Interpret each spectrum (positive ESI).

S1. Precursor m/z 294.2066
161.0963	32	C11H13O+
163.0755	1
165.0548	17	C9H9O3+
175.1119	8	C12H15O+
179.1068	8	C11H15O2+
203.1068	41
219.1381	1
221.1174	100	C13H17O3+ loss of C4H11N
277.1801	3
294.2062	1	precursor
-> The ion is C17H28NO3+. Eluted at 10.3 min.

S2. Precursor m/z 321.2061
91.0544	3
97.1012	3
107.0855	5	C8H11+
109.0649	3
109.1014	3
125.0963	3
135.0805	4
149.0600	3
163.0755	11	C10H11O2+
165.0911	5	C10H13O2+
191.1068	9	C12H15O2+
219.1169	7	C17H15+
219.1381	3
233.1539	100	C15H21O2+ loss of C4H8O2
261.1860	3
265.1801	3
289.1802	16	C18H25O3+ loss of CH4O
321.2076	6	precursor
-> The ion is C19H29O4+. Eluted at 10.6 min.

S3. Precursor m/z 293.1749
81.0700	4	C6H9+
91.0544	4	C7H7+
105.0701	4	C8H9+
107.0856	5	C8H11+
119.0857	4	C9H11+
121.1013	4	C9H13+
133.1010	4	C10H13+
145.1012	6	C11H13+
149.0962	4	C10H13O+
173.0964	4	C12H13O+
181.0496	7	C9H9O4+
191.1067	8	C12H15O2+
209.1172	10	C12H17O3+ loss of C5H8O
219.1020	5	C13H15O3+ loss of C4H10O
237.1124	38	C13H17O4+ loss of C4H8
251.1278	7	C14H19O4+ loss of C3H6
261.1854	6
293.1750	100	precursor
-> Ion C17H25O4+, likely [M+H]+ of C17H24O4; structure open. Eluted at 10.4 min.

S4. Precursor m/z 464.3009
95.0856	12	C7H11+
107.0856	17	C8H11+
109.1013	18	C8H13+
119.0856	18	C9H11+
121.1013	15	C9H13+
133.1013	16	C10H13+
135.1171	12	C10H15+
145.1012	15	C11H13+
147.0806	48	C10H11O+
149.0962	15	C10H13O+
151.1118	12	C10H15O+
159.1170	12	C12H15+
163.1120	18	C11H15O+
175.0756	15	C11H11O2+
181.0861	18	C10H13O3+
205.1221	14	C13H17O2+
207.1017	100	C12H15O3+
223.1322	18	C13H19O3+
-> The ion is C26H42NO6+. Eluted at 10.5 min.

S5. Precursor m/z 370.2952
85.1014	16	C6H13+
89.0599	25
93.0700	10	C7H9+
95.0492	4
95.0856	5	C7H11+
107.0859	3
109.1016	4	C8H13+
121.0649	67	C8H9O+
121.1011	3
133.0860	19
139.0755	7	C8H11O2+
147.0808	4	C10H11O+
165.0913	51	C10H13O2+
209.1173	5
227.1281	100	C12H19O4+
279.1747	7
335.2906	4
353.2686	4
-> Ion C21H40NO4+, likely [M+NH4]+ of C21H36O4; structure open. Eluted at 10.6 min.
Possible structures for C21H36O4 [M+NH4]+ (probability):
- CCCCCCC(C)(C)c1ccc(OCCOCCOCCO)cc1 (29%)
- something else (71%)

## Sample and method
Source given for the study: Ocean Environmental Samples
MS platform: Q Exactive
Method: Q Exactive
Setting: ocean, CCE P2107 cruise
Study: 220420 CCEP2107JA EnvMetabOrbi
